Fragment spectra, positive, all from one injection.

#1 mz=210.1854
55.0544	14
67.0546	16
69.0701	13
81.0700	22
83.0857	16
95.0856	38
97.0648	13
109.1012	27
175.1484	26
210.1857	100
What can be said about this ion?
Ion formula C13H24NO+; adduct and structure open. RT 5.3 min. Collision energy 30.
Peaks: 55.0544: C4H7+ (C9H17NO lost); 67.0546: C5H7+ (C8H17NO lost); 69.0701: C5H9+ (C8H15NO lost); 81.0700: C6H9+ (C7H15NO lost); 83.0857: C6H11+ (C7H13NO lost); 95.0856: C7H11+ (C6H13NO lost); 97.0648: C6H9O+ (C7H15N lost); 109.1012: C8H13+ (C5H11NO lost); 175.1484: C13H19+ (H2O + NH3 lost); 210.1857: precursor

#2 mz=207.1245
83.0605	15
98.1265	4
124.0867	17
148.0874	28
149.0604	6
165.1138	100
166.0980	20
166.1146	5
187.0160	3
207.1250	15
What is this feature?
Ion C10H15N4O+, likely [M+H]+ of C10H14N4O; structure open. RT 4.6 min. Collision energy 30.
Peaks: 83.0605: C4H7N2+ (C6H8N2O lost); 124.0867: C6H10N3+ (C4H5NO lost); 148.0874: C8H10N3+ (C2H5NO lost); 165.1138: C8H13N4+ (C2H2O lost); 166.0980: C8H12N3O+ (C2H3N lost); 207.1250: precursor

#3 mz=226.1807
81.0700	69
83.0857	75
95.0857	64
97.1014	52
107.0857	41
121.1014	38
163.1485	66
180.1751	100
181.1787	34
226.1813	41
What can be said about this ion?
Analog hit: FA 13:1;O2 | [M+H-H2O]+ | delta -0.9840 | +HN -O. Ion formula C13H24NO2+. Reads as O replaced by NH (such as acid to amide). The link is tentative. RT 4.9 min. Collision energy 30.
Peaks: 81.0700: C6H9+ (C7H15NO2 lost); 83.0857: C6H11+ (C7H13NO2 lost); 95.0857: C7H11+ (C6H13NO2 lost); 97.1014: C7H13+ (C6H11NO2 lost); 107.0857: C8H11+ (C5H13NO2 lost); 121.1014: C9H13+ (C4H11NO2 lost); 163.1485: C12H19+ (CH5NO2 lost); 180.1751: C12H22N+ (CH2O2 lost); 226.1813: precursor

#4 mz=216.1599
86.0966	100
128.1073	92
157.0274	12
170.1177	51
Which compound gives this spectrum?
Ethyl 3-(N-butylacetamido)propionate, CCCCN(CCC(=O)OCC)C(C)=O; C11H21NO3, [M+H]+. No standard was run. Class: Carboxylic acids and derivatives. RT 5.1 min. Collision energy 30.
Peaks: 86.0966: C5H12N+ (C6H10O3 lost); 128.1073: C7H14NO+ from *CN(CCCC)C(C)=O; 170.1177: C9H16NO2+ (C2H6O lost)
Structure candidates for C11H21NO3 [M+H]+, most likely first: 95% Ethyl 3-(N-butylacetamido)propionate, CCCCN(CCC(=O)OCC)C(C)=O; 5% other

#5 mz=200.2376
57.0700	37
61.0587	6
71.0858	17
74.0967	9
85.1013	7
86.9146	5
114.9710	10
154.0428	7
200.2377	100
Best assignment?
Ion formula C13H30N+; adduct and structure open. Class: Organonitrogen compounds. RT 5.3 min. Collision energy 30.
Peaks: 57.0700: C4H9+ (C9H21N lost); 71.0858: C5H11+ (C8H19N lost); 74.0967: C4H12N+ (C9H18 lost); 85.1013: C6H13+ (C7H17N lost); 200.2377: precursor

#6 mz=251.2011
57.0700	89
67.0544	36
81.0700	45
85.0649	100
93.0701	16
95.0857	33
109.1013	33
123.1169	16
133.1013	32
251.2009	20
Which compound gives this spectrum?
Ion formula C16H27O2+; adduct and structure open. RT 5.1 min. Collision energy 30.
Peaks: 57.0700: C4H9+ (C12H18O2 lost); 67.0544: C5H7+ (C11H20O2 lost); 81.0700: C6H9+ (C10H18O2 lost); 85.0649: C5H9O+ (C11H18O lost); 93.0701: C7H9+ (C9H18O2 lost); 95.0857: C7H11+ (C9H16O2 lost); 109.1013: C8H13+ (C8H14O2 lost); 123.1169: C9H15+ (C7H12O2 lost); 133.1013: C10H13+ (C6H14O2 lost); 251.2009: precursor

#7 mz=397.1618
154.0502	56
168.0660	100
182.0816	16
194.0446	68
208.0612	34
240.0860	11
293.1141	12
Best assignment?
Ion formula C18H25N2O8+; adduct and structure open. RT 4.9 min. Collision energy 30.
Peaks: 154.0502: C7H8NO3+; 168.0660: C8H10NO3+; 182.0816: C9H12NO3+; 194.0446: C9H8NO4+; 208.0612: C10H10NO4+ (C8H15NO4 lost); 293.1141: C14H17N2O5+ (C4H8O3 lost)

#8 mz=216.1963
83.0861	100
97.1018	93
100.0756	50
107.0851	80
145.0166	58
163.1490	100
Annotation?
Ion formula C12H26NO2+; adduct and structure open. RT 4.8 min. Collision energy 30.
Peaks: 83.0861: C6H11+ (C6H15NO2 lost); 97.1018: C7H13+ (C5H13NO2 lost); 100.0756: C5H10NO+ (C7H16O lost); 107.0851: C8H11+ (C4H15NO2 lost); 163.1490: C12H19+ (2 H2O + NH3 lost)

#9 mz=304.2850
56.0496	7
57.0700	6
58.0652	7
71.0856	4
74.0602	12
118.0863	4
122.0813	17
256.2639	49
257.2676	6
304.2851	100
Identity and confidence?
Ion formula C17H38NO3+; adduct and structure open. Class: Organonitrogen compounds. RT 5.3 min. Collision energy 30.
Peaks: 56.0496: C3H6N+; 57.0700: C4H9+; 58.0652: C3H8N+; 71.0856: C5H11+; 74.0602: C3H8NO+; 118.0863: C5H12NO2+ (C12H26O lost); 122.0813: C4H12NO3+ (C13H26 lost); 256.2639: C16H34NO+ (CH4O2 lost); 304.2851: precursor

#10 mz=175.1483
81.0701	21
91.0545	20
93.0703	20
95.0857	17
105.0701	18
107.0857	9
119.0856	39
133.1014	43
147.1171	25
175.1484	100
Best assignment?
Ion formula C13H19+; adduct and structure open. May be an in-source fragment. RT 5.3 min. Collision energy 30.
Peaks: 81.0701: C6H9+ (C7H10 lost); 91.0545: C7H7+ (C6H12 lost); 93.0703: C7H9+ (C6H10 lost); 95.0857: C7H11+ (C6H8 lost); 105.0701: C8H9+ (C5H10 lost); 107.0857: C8H11+ (C5H8 lost); 119.0856: C9H11+ (C4H8 lost); 133.1014: C10H13+ (C3H6 lost); 147.1171: C11H15+ (C2H4 lost); 175.1484: precursor

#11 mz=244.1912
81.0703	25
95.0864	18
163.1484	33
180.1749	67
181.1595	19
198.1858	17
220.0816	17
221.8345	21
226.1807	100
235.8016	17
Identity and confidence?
Ion C13H26NO3+, likely [M+H]+ of C13H25NO3; structure open. RT 4.9 min. Collision energy 30.
Peaks: 81.0703: C6H9+ (C7H17NO3 lost); 95.0864: C7H11+ (C6H15NO3 lost); 163.1484: C12H19+ (CH7NO3 lost); 180.1749: C12H22N+ (CH2O2 + H2O lost); 181.1595: C12H21O+ (CH5NO2 lost); 198.1858: C12H24NO+ (CH2O2 lost); 226.1807: C13H24NO2+ (H2O lost)
Structure candidates for C13H25NO3 [M+H]+, most likely first: 8% 13-amino-13-oxotridecanoic acid, NC(=O)CCCCCCCCCCCC(=O)O (in silico); 5% N-Undecanoylglycine, CCCCCCCCCCC(=O)NCC(=O)O; 4% NCCCC(=O)CCCCCCCCC(=O)O (in silico); 83% other

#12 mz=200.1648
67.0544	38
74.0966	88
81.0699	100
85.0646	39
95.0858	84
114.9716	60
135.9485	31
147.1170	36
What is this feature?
Ion formula C11H22NO2+; adduct and structure open. RT 4.8 min. Collision energy 30.
Peaks: 67.0544: C5H7+ (C6H15NO2 lost); 81.0699: C6H9+ (C5H13NO2 lost); 85.0646: C5H9O+ (C6H13NO lost); 95.0858: C7H11+ (C4H11NO2 lost); 147.1170: C11H15+ (2 H2O + NH3 lost)

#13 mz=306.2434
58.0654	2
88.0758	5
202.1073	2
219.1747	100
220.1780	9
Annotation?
Ion formula C19H32NO2+; adduct and structure open. Class: Benzene and substituted derivatives. RT 4.8 min. Collision energy 30.
Peaks: 88.0758: C4H10NO+; 219.1747: C15H23O+ (C4H9NO lost)

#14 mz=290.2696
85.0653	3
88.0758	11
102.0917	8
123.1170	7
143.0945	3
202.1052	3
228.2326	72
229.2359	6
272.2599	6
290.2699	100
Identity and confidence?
Ion C16H36NO3+, likely [M+H]+ of C16H35NO3; structure open. RT 4.8 min. Collision energy 30.
Peaks: 85.0653: C5H9O+; 88.0758: C4H10NO+; 102.0917: C5H12NO+ (C11H24O2 lost); 123.1170: C9H15+ (C7H21NO3 lost); 228.2326: C14H30NO+ (C2H6O2 lost); 290.2699: precursor
Structure candidates for C16H35NO3 [M+H]+, most likely first: 23% N,N-bis(2-hydroxyethyl)dodecan-1-amine oxide, CCCCCCCCCCCC[N+]([O-])(CCO)CCO; 21% 2-[decyl-[2-(2-hydroxyethoxy)ethyl]amino]ethanol, CCCCCCCCCCN(CCO)CCOCCO; 5% 1-[bis(2-hydroxyethyl)amino]dodecan-2-ol, CCCCCCCCCCC(O)CN(CCO)CCO; 51% other

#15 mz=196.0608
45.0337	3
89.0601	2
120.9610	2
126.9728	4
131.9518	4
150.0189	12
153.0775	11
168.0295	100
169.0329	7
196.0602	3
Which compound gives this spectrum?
Ion C9H10NO4+, likely [M+H]+ of C9H9NO4; structure open. RT 4.7 min. Collision energy 30.
Peaks: 150.0189: C7H4NO3+ (C2H6O lost); 168.0295: C7H6NO4+ (C2H4 lost); 196.0602: precursor
Structure candidates for C9H9NO4 [M+H]+, most likely first: 8% ethyl 3-nitrobenzoate, CCOC(=O)c1cccc([N+](=O)[O-])c1; 5% ethyl 4-nitrobenzoate, CCOC(=O)c1ccc([N+](=O)[O-])cc1; 87% other

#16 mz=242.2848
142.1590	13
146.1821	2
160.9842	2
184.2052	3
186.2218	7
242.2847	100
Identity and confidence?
Ion formula C16H36N+; adduct and structure open. Class: Organonitrogen compounds. RT 5.0 min. Collision energy 30.
Peaks: 142.1590: C9H20N+ (C7H16 lost); 186.2218: C12H28N+ (C4H8 lost); 242.2847: precursor

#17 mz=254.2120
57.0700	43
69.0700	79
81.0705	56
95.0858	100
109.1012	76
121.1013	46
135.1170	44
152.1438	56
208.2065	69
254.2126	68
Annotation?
Ion formula C15H28NO2+; adduct and structure open. RT 5.4 min. Collision energy 30.
Peaks: 57.0700: C4H9+ (C11H19NO2 lost); 69.0700: C5H9+ (C10H19NO2 lost); 81.0705: C6H9+ (C9H19NO2 lost); 95.0858: C7H11+ (C8H17NO2 lost); 109.1012: C8H13+ (C7H15NO2 lost); 121.1013: C9H13+ (C6H15NO2 lost); 135.1170: C10H15+ (C5H13NO2 lost); 152.1438: C10H18N+ (C5H10O2 lost); 208.2065: C14H26N+ (CH2O2 lost); 254.2126: precursor

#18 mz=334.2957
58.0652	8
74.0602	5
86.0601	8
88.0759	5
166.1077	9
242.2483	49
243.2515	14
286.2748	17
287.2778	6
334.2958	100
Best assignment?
Ion C18H40NO4+, likely [M+H]+ of C18H39NO4; structure open. Class: Organonitrogen compounds. RT 5.2 min. Collision energy 30.
Peaks: 58.0652: C3H8N+; 74.0602: C3H8NO+; 86.0601: C4H8NO+; 88.0759: C4H10NO+; 166.1077: C6H16NO4+ (C12H24 lost); 242.2483: C15H32NO+ (C3H8O3 lost); 286.2748: C17H36NO2+ (CH4O2 lost); 334.2958: precursor
Structure candidates for C18H39NO4 [M+H]+, most likely first: 12% CCCCCCCCCCCC[N+]([O-])(CCO)CCOCCO (in silico); 11% 3-[2,3-dihydroxypropyl(dodecyl)amino]propane-1,2-diol, CCCCCCCCCCCCN(CC(O)CO)CC(O)CO; 77% other

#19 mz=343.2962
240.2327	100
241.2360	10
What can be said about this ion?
Ion formula C19H39N2O3+; adduct and structure open. Class: Carboxylic acids and derivatives. RT 5.2 min. Collision energy 30.
Peaks: 240.2327: C15H30NO+ (C4H9NO2 lost)

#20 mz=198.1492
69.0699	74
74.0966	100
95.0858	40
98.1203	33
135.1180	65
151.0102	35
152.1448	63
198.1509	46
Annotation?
Ion formula C11H20NO2+; adduct and structure open. RT 4.5 min. Collision energy 30.
Peaks: 69.0699: C5H9+ (C6H11NO2 lost); 74.0966: C4H12N+ (C7H8O2 lost); 95.0858: C7H11+ (C4H9NO2 lost); 135.1180: C10H15+ (CH5NO2 lost); 198.1509: precursor
Structure candidates for C11H19NO2 [M+H]+, most likely first: 17% 4-cyclohexylpyrrolidine-2-carboxylic acid, O=C(O)C1CC(C2CCCCC2)CN1; 4% CC1CC(C(=O)O)NC2CCCCC12; 79% other

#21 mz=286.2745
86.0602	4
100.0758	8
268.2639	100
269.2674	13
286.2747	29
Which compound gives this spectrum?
Ion C17H36NO2+, likely [M+H]+ of C17H35NO2; structure open. RT 5.4 min. Collision energy 30.
Peaks: 86.0602: C4H8NO+; 100.0758: C5H10NO+ (C12H26O lost); 268.2639: C17H34NO+ (H2O lost); 286.2747: precursor

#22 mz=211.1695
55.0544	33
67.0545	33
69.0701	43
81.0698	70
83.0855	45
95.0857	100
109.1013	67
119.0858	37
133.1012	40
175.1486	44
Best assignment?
Ion formula C13H23O2+; adduct and structure open. RT 5.4 min. Collision energy 30.
Peaks: 55.0544: C4H7+ (C9H16O2 lost); 67.0545: C5H7+ (C8H16O2 lost); 69.0701: C5H9+ (C8H14O2 lost); 81.0698: C6H9+ (C7H14O2 lost); 83.0855: C6H11+ (C7H12O2 lost); 95.0857: C7H11+ (C6H12O2 lost); 109.1013: C8H13+ (C5H10O2 lost); 133.1012: C10H13+ (C3H10O2 lost); 175.1486: C13H19+ (2 H2O lost)

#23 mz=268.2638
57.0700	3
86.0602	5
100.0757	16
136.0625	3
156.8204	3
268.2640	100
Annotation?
Ion formula C17H34NO+; adduct and structure open. RT 5.4 min. Collision energy 30.
Peaks: 57.0700: C4H9+; 86.0602: C4H8NO+ (C13H26 lost); 100.0757: C5H10NO+ (C12H24 lost); 268.2640: precursor
Structure candidates for C17H33NO [M+H]+, most likely first: 5% 1-tridecylpyrrolidin-2-one, CCCCCCCCCCCCCN1CCCC1=O; 3% N-dodecylpent-4-enamide, C=CCCC(=O)NCCCCCCCCCCCC; 92% other

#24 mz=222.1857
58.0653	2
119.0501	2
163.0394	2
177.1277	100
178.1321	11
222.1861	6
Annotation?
Ion formula C14H24NO+; adduct and structure open. RT 4.5 min. Collision energy 30.
Peaks: 177.1277: C12H17O+ (C2H7N lost); 222.1861: precursor

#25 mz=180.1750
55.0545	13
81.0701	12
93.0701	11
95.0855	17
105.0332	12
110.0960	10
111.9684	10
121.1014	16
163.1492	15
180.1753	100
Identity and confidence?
Ion formula C12H22N+; adduct and structure open. May be an in-source fragment. RT 4.9 min. Collision energy 30.
Peaks: 55.0545: C4H7+ (C8H15N lost); 81.0701: C6H9+ (C6H13N lost); 93.0701: C7H9+ (C5H13N lost); 95.0855: C7H11+ (C5H11N lost); 110.0960: C7H12N+ (C5H10 lost); 121.1014: C9H13+ (C3H9N lost); 163.1492: C12H19+ (NH3 lost); 180.1753: precursor

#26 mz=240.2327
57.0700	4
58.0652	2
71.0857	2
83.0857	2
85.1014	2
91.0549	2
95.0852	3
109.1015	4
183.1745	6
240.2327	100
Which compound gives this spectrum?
Ion formula C15H30NO+; adduct and structure open. RT 5.3 min. Collision energy 30.
Peaks: 57.0700: C4H9+ (C11H21NO lost); 58.0652: C3H8N+ (C12H22O lost); 71.0857: C5H11+ (C10H19NO lost); 83.0857: C6H11+ (C9H19NO lost); 85.1014: C6H13+ (C9H17NO lost); 91.0549: C7H7+ (C8H23NO lost); 95.0852: C7H11+ (C8H19NO lost); 109.1015: C8H13+ (C7H17NO lost); 183.1745: C12H23O+ (C3H7N lost); 240.2327: precursor
Structure candidates, most likely first: 15% Lauric isopropanolamide, CCCCCCCCCCCC(=O)NCC(C)O as [M+H-H2O]+; 4% N-cyclopropyldodecanamide, CCCCCCCCCCCC(=O)NC1CC1 as [M+H]+; 4% N-(3-hydroxypropyl)dodecanamide, CCCCCCCCCCCC(=O)NCCCO as [M+H-H2O]+; 77% other

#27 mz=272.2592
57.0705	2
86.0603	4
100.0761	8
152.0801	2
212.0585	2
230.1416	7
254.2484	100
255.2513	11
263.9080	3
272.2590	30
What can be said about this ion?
Ion formula C16H34NO2+; adduct and structure open. May be an in-source fragment. RT 5.2 min. Collision energy 30.
Peaks: 86.0603: C4H8NO+ (C12H26O lost); 100.0761: C5H10NO+ (C11H24O lost); 254.2484: C16H32NO+ (H2O lost); 272.2590: precursor

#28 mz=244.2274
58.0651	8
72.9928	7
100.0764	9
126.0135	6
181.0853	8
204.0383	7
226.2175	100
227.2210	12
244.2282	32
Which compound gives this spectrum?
Ion C14H30NO2+, likely [M+H]+ of C14H29NO2; structure open. RT 4.8 min. Collision energy 30.
Peaks: 58.0651: C3H8N+ (C11H22O2 lost); 100.0764: C5H10NO+ (C9H20O lost); 226.2175: C14H28NO+ (H2O lost); 244.2282: precursor

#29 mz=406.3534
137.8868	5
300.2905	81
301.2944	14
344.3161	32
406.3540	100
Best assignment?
Ion C22H48NO5+, likely [M+H]+ of C22H47NO5; structure open. RT 5.2 min. Collision energy 30.
Peaks: 300.2905: C18H38NO2+ (C4H10O3 lost); 344.3161: C20H42NO3+ (C2H6O2 lost); 406.3540: precursor
Structure candidates for C22H47NO5 [M+H]+, most likely first: 49% CCCCCCCCCCCCN(CCOCCO)CCOCCOCCO; 51% other

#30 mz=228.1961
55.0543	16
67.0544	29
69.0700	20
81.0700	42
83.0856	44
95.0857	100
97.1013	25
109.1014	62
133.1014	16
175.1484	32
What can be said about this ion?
Ion formula C13H26NO2+; adduct and structure open. Class: Fatty Acyls. RT 5.4 min. Collision energy 30.
Peaks: 55.0543: C4H7+ (C9H19NO2 lost); 67.0544: C5H7+ (C8H19NO2 lost); 69.0700: C5H9+ (C8H17NO2 lost); 81.0700: C6H9+ (C7H17NO2 lost); 83.0856: C6H11+ (C7H15NO2 lost); 95.0857: C7H11+ (C6H15NO2 lost); 97.1013: C7H13+ (C6H13NO2 lost); 109.1014: C8H13+ (C5H13NO2 lost); 133.1014: C10H13+ (C3H13NO2 lost); 175.1484: C13H19+ (2 H2O + NH3 lost)

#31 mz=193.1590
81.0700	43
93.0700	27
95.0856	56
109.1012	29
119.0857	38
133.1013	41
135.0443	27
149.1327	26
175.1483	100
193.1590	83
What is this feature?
Ion formula C13H21O+; adduct and structure open. May be an in-source fragment. RT 5.4 min. Collision energy 30.
Peaks: 81.0700: C6H9+ (C7H12O lost); 93.0700: C7H9+ (C6H12O lost); 95.0856: C7H11+ (C6H10O lost); 109.1012: C8H13+ (C5H8O lost); 119.0857: C9H11+ (C4H10O lost); 133.1013: C10H13+ (C3H8O lost); 149.1327: C11H17+ (C2H4O lost); 175.1483: C13H19+ (H2O lost); 193.1590: precursor

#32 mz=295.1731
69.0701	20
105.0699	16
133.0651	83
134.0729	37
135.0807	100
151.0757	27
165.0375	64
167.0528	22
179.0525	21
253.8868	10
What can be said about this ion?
Ion formula probably C17H27O2S+. RT 4.7 min. Collision energy 30.
Peaks: 69.0701: C5H9+; 105.0699: C8H9+ (C9H18O2S lost); 133.0651: C9H9O+ (C8H18OS lost); 134.0729: C9H10O+•; 135.0807: C9H11O+ (C8H16OS lost); 151.0757: C9H11O2+ (C8H16S lost); 165.0375: C9H9OS+ (C8H18O lost); 167.0528: C9H11OS+ (C8H16O lost); 179.0525: C10H11OS+ (C7H16O lost)

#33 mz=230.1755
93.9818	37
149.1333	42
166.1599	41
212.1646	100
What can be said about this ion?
Ion C12H24NO3+, likely [M+H]+ of C12H23NO3; structure open. RT 4.7 min. Collision energy 30.
Peaks: 149.1333: C11H17+ (CH7NO3 lost); 166.1599: C11H20N+ (CH2O2 + H2O lost); 212.1646: C12H22NO2+ (H2O lost)

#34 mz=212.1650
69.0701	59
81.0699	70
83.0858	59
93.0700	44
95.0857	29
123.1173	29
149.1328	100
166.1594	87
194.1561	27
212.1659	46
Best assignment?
Ion formula C12H22NO2+; adduct and structure open. May be an in-source fragment of scan 33. RT 4.7 min. Collision energy 30.
Peaks: 69.0701: C5H9+ (C7H13NO2 lost); 81.0699: C6H9+ (C6H13NO2 lost); 83.0858: C6H11+ (C6H11NO2 lost); 93.0700: C7H9+ (C5H13NO2 lost); 95.0857: C7H11+ (C5H11NO2 lost); 123.1173: C9H15+ (C3H7NO2 lost); 149.1328: C11H17+ (CH5NO2 lost); 166.1594: C11H20N+ (CH2O2 lost); 212.1659: precursor

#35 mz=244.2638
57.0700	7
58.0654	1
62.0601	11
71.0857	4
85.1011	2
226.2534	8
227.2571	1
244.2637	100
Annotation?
Ion C15H34NO+, likely [M+H]+ of C15H33NO; structure open. RT 5.4 min. Collision energy 30.
Peaks: 57.0700: C4H9+ (C11H25NO lost); 58.0654: C3H8N+ (C12H26O lost); 62.0601: C2H8NO+ (C13H26 lost); 71.0857: C5H11+ (C10H23NO lost); 85.1011: C6H13+ (C9H21NO lost); 226.2534: C15H32N+ (H2O lost); 244.2637: precursor
Structure candidates for C15H33NO [M+H]+, most likely first: 15% 2-(tridecan-2-ylamino)ethanol, CCCCCCCCCCCC(C)NCCO; 85% other

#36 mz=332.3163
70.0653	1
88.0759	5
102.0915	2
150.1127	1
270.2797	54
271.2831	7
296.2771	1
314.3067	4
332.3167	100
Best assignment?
Ion C19H42NO3+, likely [M+H]+ of C19H41NO3; structure open. Class: Organonitrogen compounds. RT 5.3 min. Collision energy 30.
Peaks: 88.0759: C4H10NO+; 102.0915: C5H12NO+; 270.2797: C17H36NO+ (C2H6O2 lost); 314.3067: C19H40NO2+ (H2O lost); 332.3167: precursor
Structure candidates for C19H41NO3 [M+H]+, most likely first: 20% CCCCCCCCCCCCCN(CCO)CCOCCO (in silico); 80% other

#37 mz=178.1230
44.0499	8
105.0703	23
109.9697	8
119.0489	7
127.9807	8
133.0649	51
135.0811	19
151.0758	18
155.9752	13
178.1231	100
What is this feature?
Ion formula C11H16NO+; adduct and structure open. RT 4.7 min. Collision energy 30.
Peaks: 44.0499: C2H6N+ (C9H10O lost); 105.0703: C8H9+ (C3H7NO lost); 119.0489: C8H7O+ (C3H9N lost); 133.0649: C9H9O+ (C2H7N lost); 135.0811: C9H11O+ (C2H5N lost); 178.1231: precursor

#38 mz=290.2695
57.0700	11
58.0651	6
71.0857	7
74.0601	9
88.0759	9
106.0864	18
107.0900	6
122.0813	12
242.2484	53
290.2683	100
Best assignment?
Ion formula C16H36NO3+; adduct and structure open. RT 5.2 min. Collision energy 30.
Peaks: 57.0700: C4H9+; 58.0651: C3H8N+; 71.0857: C5H11+; 74.0601: C3H8NO+; 88.0759: C4H10NO+; 106.0864: C4H12NO2+ (C12H24O lost); 122.0813: C4H12NO3+ (C12H24 lost); 242.2484: C15H32NO+ (CH4O2 lost); 290.2683: precursor

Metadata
MS platform: Thermo Orbitrap Exploris 120
Treatment: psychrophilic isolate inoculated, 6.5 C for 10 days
Material: sterilized milk culture
Strain: isolate B61
Group: psychrophile
Method: positive ion mode
Sample: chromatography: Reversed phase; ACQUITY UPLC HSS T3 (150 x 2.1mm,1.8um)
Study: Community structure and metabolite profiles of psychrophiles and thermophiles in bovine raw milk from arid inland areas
